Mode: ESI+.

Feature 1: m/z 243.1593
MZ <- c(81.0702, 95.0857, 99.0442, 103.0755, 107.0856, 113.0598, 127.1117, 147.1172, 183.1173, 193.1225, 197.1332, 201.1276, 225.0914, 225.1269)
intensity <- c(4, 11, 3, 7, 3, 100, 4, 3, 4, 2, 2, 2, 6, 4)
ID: Composition C13H23O4+; not identified further. Observed at 8.5 min.
Annotated peaks: 127.1117 C8H15O+; 113.0598 C6H9O2+; 103.0755 C5H11O2+; 95.0857 C7H11+

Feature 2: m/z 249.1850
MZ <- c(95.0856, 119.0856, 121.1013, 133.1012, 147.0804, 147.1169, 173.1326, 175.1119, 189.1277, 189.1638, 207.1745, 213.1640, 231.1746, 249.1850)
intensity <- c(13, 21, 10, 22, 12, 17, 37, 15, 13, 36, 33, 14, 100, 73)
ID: Composition C16H25O2+; not identified further. Observed at 8.4 min.
Annotated peaks: 249.1850 C16H25O2+ precursor; 231.1746 C16H23O+ loss of H2O; 213.1640 C16H21+ loss of 2 H2O; 207.1745 C14H23O+ loss of C2H2O; 189.1638 C14H21+ loss of C2H4O2; 189.1277 C13H17O+ loss of C3H8O; 175.1119 C12H15O+ loss of C4H10O; 173.1326 C13H17+ loss of C3H8O2; 147.1169 C11H15+; 147.0804 C10H11O+; 133.1012 C10H13+; 121.1013 C9H13+; 119.0856 C9H11+; 95.0856 C7H11+

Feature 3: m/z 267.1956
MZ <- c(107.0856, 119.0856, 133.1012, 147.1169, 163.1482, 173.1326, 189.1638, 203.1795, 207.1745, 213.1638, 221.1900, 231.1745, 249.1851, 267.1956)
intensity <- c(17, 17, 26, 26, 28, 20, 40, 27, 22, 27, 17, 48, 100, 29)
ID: Level 3: related to the [M+H-H2O]+ ion of 12,15-dihydroxy-7-methyl-8-oxabicyclo[11.3.0]hexadeca-2,10-dien-9-one, CC1CCCC=CC2CC(O)CC2C(O)C=CC(=O)O1, with +H4 (+4.0313 Da). Ion formula C16H27O3+. The scaffold is a hypothesis. Observed at 8.4 min.
Annotated peaks: 267.1956 C16H27O3+ precursor; 249.1851 C16H25O2+ loss of H2O; 231.1745 C16H23O+ loss of 2 H2O; 221.1900 C15H25O+ loss of CH2O2; 213.1638 C16H21+ loss of 3 H2O; 207.1745 C14H23O+ loss of C2H4O2; 203.1795 C15H23+ loss of CH2O2 + H2O; 189.1638 C14H21+ loss of C2H6O3; 173.1326 C13H17+ loss of C3H10O3; 163.1482 C12H19+; 147.1169 C11H15+; 133.1012 C10H13+; 119.0856 C9H11+; 107.0856 C8H11+

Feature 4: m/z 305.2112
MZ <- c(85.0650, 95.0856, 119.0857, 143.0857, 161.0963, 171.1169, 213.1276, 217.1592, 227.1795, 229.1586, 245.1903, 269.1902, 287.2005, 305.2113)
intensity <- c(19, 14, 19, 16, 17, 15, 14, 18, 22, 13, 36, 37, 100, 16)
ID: Composition C19H29O3+; not identified further. Observed at 8.5 min.
Annotated peaks: 305.2113 C19H29O3+ precursor; 287.2005 C19H27O2+ loss of H2O; 269.1902 C19H25O+ loss of 2 H2O; 245.1903 C17H25O+ loss of C2H4O2; 229.1586 C16H21O+ loss of C3H8O2; 227.1795 C17H23+ loss of C2H6O3; 217.1592 C15H21O+ loss of C4H8O2; 171.1169 C13H15+; 161.0963 C11H13O+; 143.0857 C11H11+; 119.0857 C9H11+; 95.0856 C7H11+; 85.0650 C5H9O+

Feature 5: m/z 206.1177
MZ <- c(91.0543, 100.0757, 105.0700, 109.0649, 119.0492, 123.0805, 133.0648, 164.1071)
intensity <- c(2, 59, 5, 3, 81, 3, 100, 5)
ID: Ion C12H16NO2+, likely [M+H]+ of C12H15NO2; structure open. Observed at 8.6 min.
Annotated peaks: 164.1071 C10H14NO+ loss of C2H2O; 133.0648 C9H9O+ loss of C3H7NO; 119.0492 C8H7O+ loss of C4H9NO; 105.0700 C8H9+; 100.0757 C5H10NO+

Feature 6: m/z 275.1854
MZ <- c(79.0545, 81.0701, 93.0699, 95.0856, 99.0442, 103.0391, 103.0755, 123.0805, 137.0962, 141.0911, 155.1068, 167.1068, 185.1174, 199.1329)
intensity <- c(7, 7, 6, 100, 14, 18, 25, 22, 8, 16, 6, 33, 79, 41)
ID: Composition C14H27O5+; not identified further. Observed at 8.4 min.
Annotated peaks: 199.1329 C11H19O3+ loss of C3H8O2; 185.1174 C10H17O3+ loss of C4H10O2; 155.1068 C9H15O2+; 141.0911 C8H13O2+; 137.0962 C9H13O+; 123.0805 C8H11O+; 103.0755 C5H11O2+; 103.0391 C4H7O3+; 99.0442 C5H7O2+; 95.0856 C7H11+; 93.0699 C7H9+; 81.0701 C6H9+; 79.0545 C6H7+

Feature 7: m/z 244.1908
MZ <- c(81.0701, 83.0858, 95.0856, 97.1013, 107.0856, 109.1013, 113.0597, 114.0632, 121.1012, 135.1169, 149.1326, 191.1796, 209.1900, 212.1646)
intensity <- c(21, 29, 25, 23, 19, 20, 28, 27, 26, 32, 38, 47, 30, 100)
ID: Composition C13H26NO3+; not identified further. Observed at 8.4 min.
Annotated peaks: 212.1646 C12H22NO2+ loss of CH4O; 149.1326 C11H17+ loss of C2H9NO3; 135.1169 C10H15+; 121.1012 C9H13+; 113.0597 C6H9O2+; 109.1013 C8H13+; 107.0856 C8H11+; 97.1013 C7H13+; 95.0856 C7H11+; 83.0858 C6H11+; 81.0701 C6H9+

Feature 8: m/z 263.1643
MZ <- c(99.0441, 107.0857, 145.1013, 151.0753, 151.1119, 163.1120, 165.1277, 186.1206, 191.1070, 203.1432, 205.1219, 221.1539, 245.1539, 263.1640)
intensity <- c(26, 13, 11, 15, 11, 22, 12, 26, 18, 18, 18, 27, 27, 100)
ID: Composition C16H23O3+; not identified further. Observed at 8.6 min.
Annotated peaks: 263.1640 C16H23O3+ precursor; 245.1539 C16H21O2+ loss of H2O; 221.1539 C14H21O2+ loss of C2H2O; 205.1219 C13H17O2+ loss of C3H6O; 203.1432 C14H19O+ loss of C2H4O2; 191.1070 C12H15O2+ loss of C4H8O; 165.1277 C11H17O+ loss of C5H6O2; 163.1120 C11H15O+; 151.1119 C10H15O+; 151.0753 C9H11O2+; 145.1013 C11H13+; 107.0857 C8H11+; 99.0441 C5H7O2+

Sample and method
Source given for the study: environmental samples
Mass spectrometer: Q Exactive
Study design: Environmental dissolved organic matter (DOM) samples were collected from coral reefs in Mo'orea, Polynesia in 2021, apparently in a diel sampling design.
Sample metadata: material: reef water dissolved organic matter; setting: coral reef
Study: Moorea2021 Diel PearlJam Recharge
Tags: Coral reefs, DOM
